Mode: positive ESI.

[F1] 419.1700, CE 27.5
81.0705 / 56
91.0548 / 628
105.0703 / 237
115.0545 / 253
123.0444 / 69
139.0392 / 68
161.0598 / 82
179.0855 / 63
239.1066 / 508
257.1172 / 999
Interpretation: C22H27O8+; most likely C22H26O8 as [M+H]+. No structure assigned. Confidence 0.84.
Annotated peaks: 257.1172 = C16H17O3+; 239.1066 = C16H15O2+; 179.0855 = C14H11+; 161.0598 = C10H9O2+; 139.0392 = C7H7O3+; 123.0444 = C7H7O2+; 115.0545 = C9H7+; 105.0703 = C8H9+; 91.0548 = C7H7+; 81.0705 = C6H9+
Candidates for C22H26O8 [M+H]+, with the chance of each: COc1cccc(OC2OC(CO)C(O)C(O)C2O)c1C(=O)CCc1ccccc1 (21%); other (79%)

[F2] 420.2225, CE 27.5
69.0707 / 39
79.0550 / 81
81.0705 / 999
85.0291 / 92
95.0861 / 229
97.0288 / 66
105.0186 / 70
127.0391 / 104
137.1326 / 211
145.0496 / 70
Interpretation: C19H34NO9+; most likely C19H30O9 as [M+NH4]+. No structure assigned. Confidence 0.98.
Annotated peaks: 145.0496 = C6H9O4+; 137.1326 = C10H17+; 127.0391 = C6H7O3+; 105.0186 = C3H5O4+; 97.0288 = C5H5O2+; 95.0861 = C7H11+; 85.0291 = C4H5O2+; 81.0705 = C6H9+; 79.0550 = C6H7+
Candidates for C19H30O9 [M+NH4]+, with the chance of each: C=CC(C)(CCC=C(C)C)OC1OC(COC(=O)CC(=O)O)C(O)C(O)C1O (44%); CC(C)=CCCC(C)=CCOC1OC(COC(=O)CC(=O)O)C(O)C(O)C1O (33%); other (23%)

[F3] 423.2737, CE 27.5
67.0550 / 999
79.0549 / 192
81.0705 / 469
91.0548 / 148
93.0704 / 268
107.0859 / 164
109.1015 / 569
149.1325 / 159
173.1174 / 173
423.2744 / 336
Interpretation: Composition C24H39O6+; not identified further. Class: Fatty Acyls. Confidence 0.98.
Annotated peaks: 423.2744 = precursor; 173.1174 = C9H17O3+; 149.1325 = C11H17+; 109.1015 = C8H13+; 107.0859 = C8H11+; 93.0704 = C7H9+; 91.0548 = C7H7+; 81.0705 = C6H9+; 79.0549 = C6H7+; 67.0550 = C5H7+

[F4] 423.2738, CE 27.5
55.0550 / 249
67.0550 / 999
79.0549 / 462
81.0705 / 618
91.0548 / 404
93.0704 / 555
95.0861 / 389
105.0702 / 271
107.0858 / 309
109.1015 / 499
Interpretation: Composition C24H39O6+; not identified further. Confidence 0.99.
Annotated peaks: 109.1015 = C8H13+; 107.0858 = C8H11+; 105.0702 = C8H9+; 95.0861 = C7H11+; 93.0704 = C7H9+; 91.0548 = C7H7+; 81.0705 = C6H9+; 79.0549 = C6H7+; 67.0550 = C5H7+; 55.0550 = C4H7+

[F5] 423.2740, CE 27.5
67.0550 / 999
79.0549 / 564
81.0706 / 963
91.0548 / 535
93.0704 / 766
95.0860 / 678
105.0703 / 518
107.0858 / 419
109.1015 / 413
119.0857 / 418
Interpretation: Composition C24H39O6+; not identified further. Confidence 0.99.
Annotated peaks: 119.0857 = C9H11+; 109.1015 = C8H13+; 107.0858 = C8H11+; 105.0703 = C8H9+; 95.0860 = C7H11+; 93.0704 = C7H9+; 91.0548 = C7H7+; 81.0706 = C6H9+; 79.0549 = C6H7+; 67.0550 = C5H7+

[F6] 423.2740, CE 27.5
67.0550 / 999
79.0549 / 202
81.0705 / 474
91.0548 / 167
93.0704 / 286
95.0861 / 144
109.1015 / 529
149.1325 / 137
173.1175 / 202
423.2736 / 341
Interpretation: Composition C24H39O6+; not identified further. Confidence 0.99.
Annotated peaks: 423.2736 = precursor; 173.1175 = C9H17O3+; 149.1325 = C11H17+; 109.1015 = C8H13+; 95.0861 = C7H11+; 93.0704 = C7H9+; 91.0548 = C7H7+; 81.0705 = C6H9+; 79.0549 = C6H7+; 67.0550 = C5H7+

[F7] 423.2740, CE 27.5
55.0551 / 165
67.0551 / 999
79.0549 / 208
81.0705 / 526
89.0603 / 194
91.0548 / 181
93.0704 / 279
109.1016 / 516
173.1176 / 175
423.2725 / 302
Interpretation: Composition C24H39O6+; not identified further. Confidence 0.99.
Annotated peaks: 423.2725 = precursor; 173.1176 = C9H17O3+; 109.1016 = C8H13+; 93.0704 = C7H9+; 91.0548 = C7H7+; 81.0705 = C6H9+; 79.0549 = C6H7+; 67.0551 = C5H7+; 55.0551 = C4H7+

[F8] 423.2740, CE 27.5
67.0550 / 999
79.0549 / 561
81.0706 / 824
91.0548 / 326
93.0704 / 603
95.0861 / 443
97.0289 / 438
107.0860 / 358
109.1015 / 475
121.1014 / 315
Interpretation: Composition C24H39O6+; not identified further. Confidence 0.99.
Annotated peaks: 121.1014 = C9H13+; 109.1015 = C8H13+; 107.0860 = C8H11+; 97.0289 = C5H5O2+; 95.0861 = C7H11+; 93.0704 = C7H9+; 91.0548 = C7H7+; 81.0706 = C6H9+; 79.0549 = C6H7+; 67.0550 = C5H7+

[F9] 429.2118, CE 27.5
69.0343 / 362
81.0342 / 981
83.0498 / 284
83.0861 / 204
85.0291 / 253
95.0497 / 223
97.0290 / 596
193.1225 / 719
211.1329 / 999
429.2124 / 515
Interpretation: Composition C21H33O9+; not identified further. Confidence 0.99.
Annotated peaks: 429.2124 = precursor; 211.1329 = C12H19O3+; 193.1225 = C12H17O2+; 97.0290 = C5H5O2+; 95.0497 = C6H7O+; 85.0291 = C4H5O2+; 83.0861 = C6H11+; 83.0498 = C5H7O+; 81.0342 = C5H5O+; 69.0343 = C4H5O+

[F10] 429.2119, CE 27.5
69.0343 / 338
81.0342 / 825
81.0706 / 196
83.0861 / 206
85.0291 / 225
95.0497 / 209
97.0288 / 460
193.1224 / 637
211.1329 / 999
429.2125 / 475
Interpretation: Composition C21H33O9+; not identified further. Confidence 0.99.
Annotated peaks: 429.2125 = precursor; 211.1329 = C12H19O3+; 193.1224 = C12H17O2+; 97.0288 = C5H5O2+; 95.0497 = C6H7O+; 85.0291 = C4H5O2+; 83.0861 = C6H11+; 81.0706 = C6H9+; 81.0342 = C5H5O+; 69.0343 = C4H5O+

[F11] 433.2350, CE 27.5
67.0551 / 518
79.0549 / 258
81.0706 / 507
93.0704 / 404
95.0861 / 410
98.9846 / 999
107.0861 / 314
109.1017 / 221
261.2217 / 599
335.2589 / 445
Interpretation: C21H38O7P+; most likely C21H37O7P as [M+H]+. No structure assigned. Class: Glycerophospholipids. Confidence 0.92.
Annotated peaks: 335.2589 = C21H35O3+ (H3PO4 lost); 261.2217 = C18H29O+; 109.1017 = C8H13+; 107.0861 = C8H11+; 98.9846 = H4O4P+; 95.0861 = C7H11+; 93.0704 = C7H9+; 81.0706 = C6H9+; 79.0549 = C6H7+; 67.0551 = C5H7+

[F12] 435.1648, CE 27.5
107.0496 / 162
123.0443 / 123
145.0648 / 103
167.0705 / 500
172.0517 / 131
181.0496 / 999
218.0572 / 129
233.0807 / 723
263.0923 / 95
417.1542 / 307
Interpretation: C22H27O9+; most likely C22H26O9 as [M+H]+. No structure assigned. Class: Furanoid lignans. Confidence 0.99.
Annotated peaks: 417.1542 = C22H25O8+ (H2O lost); 263.0923 = C14H15O5+; 233.0807 = C13H13O4+; 218.0572 = C12H10O4+•; 181.0496 = C9H9O4+; 172.0517 = C11H8O2+•; 167.0705 = C9H11O3+; 145.0648 = C10H9O+; 123.0443 = C7H7O2+; 107.0496 = C7H7O+
Candidates for C22H26O9 [M+H]+, with the chance of each: Ciwujiatone, COc1cc(C(=O)C2COC(c3cc(OC)c(O)c(OC)c3)C2CO)cc(OC)c1O (45%); other (55%)

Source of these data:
Study organism: Indigofera bungeana
Acquired on: Q Exactive
Dataset: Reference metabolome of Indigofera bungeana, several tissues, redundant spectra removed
